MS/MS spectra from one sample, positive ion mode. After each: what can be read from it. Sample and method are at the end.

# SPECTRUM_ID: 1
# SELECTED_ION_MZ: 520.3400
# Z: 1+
• 184.0734 → 100 = C5H15NO4P+
• 520.3398 → 21 = precursor
• 104.1076 → 20 = C5H14NO+
• 125.0002 → 7 = C2H6O4P+
• 185.0766 → 6
• 502.3291 → 5 = C26H49NO6P+
• 86.0976 → 4
• 337.2735 → 3
END
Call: lysophosphatidylcholine; LPC 18:2; C26H50NO7P; [M+H]+. Double-bond position and branching are not determined. Observed at 6.8 min.

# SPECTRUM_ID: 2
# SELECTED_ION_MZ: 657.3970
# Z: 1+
• 657.3967 → 100 = precursor
• 481.3651 → 28 = C30H50NaO3+
• 482.3633 → 7
• 437.1935 → 7
• 655.3542 → 4
• 655.4509 → 4
• 499.3759 → 3 = C30H52NaO4+
• 654.4130 → 3
END
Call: Ion C36H58NaO9+, likely [M+Na]+ of C36H58O9; structure open. Confidence 0.93. Observed at 6.3 min.
Candidates for C36H58O9 [M+Na]+, with the chance of each: soyasapogenol B 3-O-beta-glucuronide, CC1(C)CC(O)C2(C)CCC3(C)C(=CCC4C5(C)CCC(OC6OC(C(=O)O)C(O)C(O)C6O)C(C)(CO)C5CCC43C)C2C1 0.10; not listed 0.90

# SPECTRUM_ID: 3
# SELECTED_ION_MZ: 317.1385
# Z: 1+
• 123.0445 → 100 = C7H7O2+
• 181.0866 → 86 = C10H13O3+
• 176.0831 → 67 = C11H12O2+•
• 151.0751 → 66 = C9H11O2+
• 161.0605 → 22 = C10H9O2+
• 207.1029 → 20 = C12H15O3+
• 149.0593 → 12 = C9H9O2+
• 177.0873 → 10
• 136.0515 → 10
• 133.0634 → 6
END
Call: Ion C18H21O5+, likely [M+H]+ of C18H20O5; structure open. Confidence 1.00. Observed at 5.7 min.
Candidates for C18H20O5 [M+H]+, with the chance of each: 7-Hydroxy-2',4',5'-trimethoxyisoflavan, COc1cc(OC)c(C2COc3cc(O)ccc3C2)cc1OC 0.36; COc1ccc(C2COc3cc(O)ccc3C2)c(OC)c1OC 0.15; not listed 0.49

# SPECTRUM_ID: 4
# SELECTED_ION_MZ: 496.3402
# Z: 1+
• 184.0735 → 100 = C5H15NO4P+
• 496.3398 → 21 = precursor
• 104.1072 → 18 = C5H14NO+
• 185.0767 → 6
• 125.0004 → 6 = C2H6O4P+
• 313.2742 → 5 = C19H37O3+
• 478.3304 → 4 = C24H49NO6P+
• 258.1104 → 3
END
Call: [M+H]+ of LPC 16:0, C24H50NO7P (rule-based lipid annotation). Observed at 7.0 min.

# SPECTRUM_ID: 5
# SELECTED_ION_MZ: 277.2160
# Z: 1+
• 93.0702 → 100 = C7H9+
• 107.0860 → 57 = C8H11+
• 135.1168 → 55 = C10H15+
• 121.1018 → 54 = C9H13+
• 133.1009 → 47 = C10H13+
• 105.0694 → 45 = C8H9+
• 79.0555 → 38
• 91.0550 → 37 = C7H7+
• 137.0600 → 34 = C8H9O2+
• 81.0716 → 33
END
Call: The ion is C18H29O2+. Confidence 1.00. Observed at 6.7 min.

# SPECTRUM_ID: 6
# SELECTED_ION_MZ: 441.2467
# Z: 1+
• 441.2454 → 100 = precursor
• 203.0522 → 20 = C6H12NaO6+
• 201.0358 → 16
• 261.1838 → 11 = C15H26NaO2+
• 263.1983 → 9 = C15H28NaO2+
• 283.0572 → 4
• 439.2312 → 4
• 177.0539 → 4
• 439.1811 → 3
• 271.1762 → 2
END
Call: Ion C21H38NaO8+, likely [M+Na]+ of C21H38O8; structure open. Confidence 0.96. Observed at 4.3 min.

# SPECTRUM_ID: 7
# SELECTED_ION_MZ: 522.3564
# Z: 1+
• 184.0734 → 100 = C5H15NO4P+
• 104.1076 → 23 = C5H14NO+
• 522.3560 → 22 = precursor
• 185.0765 → 9
• 125.0007 → 8 = C2H6O4P+
• 504.3465 → 5 = C26H51NO6P+
• 339.2912 → 4
END
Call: Fragments are those of a lysophosphatidylcholine. Mass fits LPC 18:1, C26H52NO7P, as [M+H]+. Observed at 7.2 min.

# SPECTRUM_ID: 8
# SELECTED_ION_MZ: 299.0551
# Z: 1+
• 286.0475 → 100 = C15H10O6+•
• 258.0522 → 36 = C14H10O5+•
• 287.0501 → 9
• 259.0552 → 4
END
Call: The ion is C16H11O6+. Confidence 0.99. Observed at 5.0 min.

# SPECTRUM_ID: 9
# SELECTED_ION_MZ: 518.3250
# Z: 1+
• 184.0734 → 100 = C5H15NO4P+
• 518.3226 → 21 = precursor
• 104.1078 → 20 = C5H14NO+
• 515.2627 → 14
• 516.2625 → 10
• 86.0981 → 6
• 185.0763 → 6
• 125.0009 → 5 = C2H6O4P+
• 500.3130 → 5 = C26H47NO6P+
• 258.1082 → 3
END
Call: lysophosphatidylcholine; LPC 18:3; C26H48NO7P; [M+H]+. The chain is known only by its carbons and double bonds. Observed at 6.5 min.

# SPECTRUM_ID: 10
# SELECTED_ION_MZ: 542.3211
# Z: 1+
• 483.2487 → 100 = C23H41NaO7P+
• 104.1075 → 33 = C5H14NO+
• 484.2520 → 30
• 542.3192 → 18 = precursor
• 146.9821 → 17 = C2H5NaO4P+
• 337.2730 → 14 = C19H38NaO3+
• 184.0728 → 7
• 485.2575 → 6
• 86.0949 → 4
• 473.1920 → 4
END
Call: Ion C26H50NNaO7P+, likely [M+Na]+ of C26H50NO7P; structure open. Class: Glycerophospholipids. Confidence 0.99. Observed at 6.8 min.

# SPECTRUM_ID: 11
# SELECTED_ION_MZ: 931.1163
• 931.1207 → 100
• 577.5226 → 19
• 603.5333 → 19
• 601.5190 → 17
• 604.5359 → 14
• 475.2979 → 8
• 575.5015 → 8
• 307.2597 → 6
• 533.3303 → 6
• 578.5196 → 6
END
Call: No annotation. Observed at 11.3 min.

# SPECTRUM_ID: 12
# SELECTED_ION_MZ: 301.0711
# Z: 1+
• 245.0804 → 100 = C14H13O4+
• 163.0392 → 48 = C9H7O3+
• 227.0705 → 39 = C14H11O3+
• 137.0609 → 28 = C8H9O2+
• 301.0719 → 21 = precursor
• 272.0681 → 21 = C15H12O5+•
• 164.0471 → 17 = C9H8O3+•
• 273.0739 → 16
• 203.0707 → 16 = C12H11O3+
• 257.0447 → 15 = C14H9O5+
END
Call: The ion is C16H13O6+. Confidence 1.00. Observed at 5.6 min.

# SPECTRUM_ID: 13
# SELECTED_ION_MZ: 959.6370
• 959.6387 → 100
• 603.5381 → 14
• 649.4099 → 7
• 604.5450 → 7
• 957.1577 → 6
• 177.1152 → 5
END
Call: Unassigned. Observed at 11.5 min.

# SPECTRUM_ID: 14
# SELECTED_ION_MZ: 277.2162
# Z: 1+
• 93.0704 → 100 = C7H9+
• 107.0862 → 70 = C8H11+
• 91.0552 → 56 = C7H7+
• 135.1168 → 56 = C10H15+
• 79.0552 → 52 = C6H7+
• 121.1014 → 52 = C9H13+
• 105.0705 → 37 = C8H9+
• 133.1018 → 26 = C10H13+
• 95.0862 → 24 = C7H11+
• 119.0861 → 22 = C9H11+
END
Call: The ion is C18H29O2+. Confidence 1.00. Observed at 6.7 min.

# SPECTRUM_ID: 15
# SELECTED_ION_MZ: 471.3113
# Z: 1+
• 453.3012 → 100 = C29H41O4+
• 187.1485 → 71 = C14H19+
• 173.1334 → 43 = C13H17+
• 407.2945 → 38 = C28H39O2+
• 201.1649 → 35 = C15H21+
• 145.1016 → 30 = C11H13+
• 454.3079 → 29 = C29H42O4+•
• 304.2630 → 27
• 149.1328 → 24 = C11H17+
• 163.1485 → 21 = C12H19+
END
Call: The ion is C29H43O5+. Confidence 0.95. Observed at 6.2 min.

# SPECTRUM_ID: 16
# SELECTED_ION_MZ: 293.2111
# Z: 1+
• 219.1739 → 100 = C15H23O+
• 91.0547 → 35 = C7H7+
• 131.0861 → 33 = C10H11+
• 119.0859 → 29 = C9H11+
• 137.0603 → 28 = C8H9O2+
• 105.0705 → 27 = C8H9+
• 133.1027 → 27
• 93.0701 → 25 = C7H9+
• 145.1007 → 24 = C11H13+
• 109.0648 → 24 = C7H9O+
END
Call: The ion is C18H29O3+. Confidence 1.00. Observed at 6.9 min.

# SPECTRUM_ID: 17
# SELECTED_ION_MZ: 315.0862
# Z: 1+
• 315.0865 → 100 = precursor
• 300.0633 → 93 = C16H12O6+•
• 153.0548 → 73 = C8H9O3+
• 138.0313 → 23 = C7H6O3+•
• 299.0526 → 20
• 301.0662 → 14
• 255.0652 → 14 = C15H11O4+
• 283.0597 → 12
• 244.0724 → 12
• 243.0672 → 9
END
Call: Ion C17H15O6+, likely [M+H]+ of C17H14O6; structure open. Class: Isoflavonoids. Confidence 0.98. Observed at 4.7 min.

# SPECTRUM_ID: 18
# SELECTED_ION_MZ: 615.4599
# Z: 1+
• 319.2240 → 100 = C18H32NaO3+
• 320.2282 → 20
• 317.2073 → 13
• 301.2144 → 10 = C18H30NaO2+
• 318.2107 → 3
• 321.2350 → 3
END
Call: The ion is C36H64NaO6+. Class: Fatty Acyls. Confidence 0.96. Observed at 7.1 min.

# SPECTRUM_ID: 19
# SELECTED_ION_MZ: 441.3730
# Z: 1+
• 203.1796 → 100 = C15H23+
• 163.1481 → 98 = C12H19+
• 229.1948 → 80 = C17H25+
• 161.1328 → 79 = C12H17+
• 95.0863 → 75 = C7H11+
• 135.1171 → 74 = C10H15+
• 175.1488 → 70 = C13H19+
• 133.1012 → 68 = C10H13+
• 149.1324 → 66 = C11H17+
• 147.1170 → 65 = C11H15+
END
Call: [M+H]+, C30H48O2, CC1(C)C=CC2(C)CCC3(C)C(=CCC4C5(C)CCC(O)C(C)(CO)C5CCC43C)C2C1, Soyaspongenol C [level 2] Isomers are not excluded. Observed at 7.8 min.

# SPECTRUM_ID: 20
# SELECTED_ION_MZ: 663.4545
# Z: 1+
• 495.2661 → 100 = C30H40O4P+
• 551.3289 → 78 = C34H48O4P+
• 607.3922 → 52 = C38H56O4P+
• 552.3342 → 43
• 496.2714 → 41
• 439.2082 → 34
• 608.3969 → 28
• 663.4589 → 24 = precursor
• 383.1417 → 11 = C22H24O4P+
• 440.2117 → 10
END
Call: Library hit: Tris(2,4-di-tert-butylphenyl)phosphate; C42H63O4P; [M+H]+; c1cc(C(C)(C)C)cc(C(C)(C)C)c1OP(=O)(Oc1ccc(C(C)(C)C)cc1C(C)(C)C)Oc1ccc(C(C)(C)C)cc1C(C)(C)C. Regioisomers cannot be ruled out by MS2. Observed at 11.8 min.

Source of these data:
Source given for the study: food metagenome
MS platform: maXis
Sample: food description: Mazuri Cu wire pellet 790 ppm; method: C18 RP-UHPLC, positive mode LC-MS/MS, Bruker maXis Impact; extract: ethanol; material: Grain_mixtures_zoo_foods_other_plant
Project: GFOP - Food - Plate22 grain complex
Tags: Global FoodOmics, GFOP, grain, complex, metabolome, microbiome
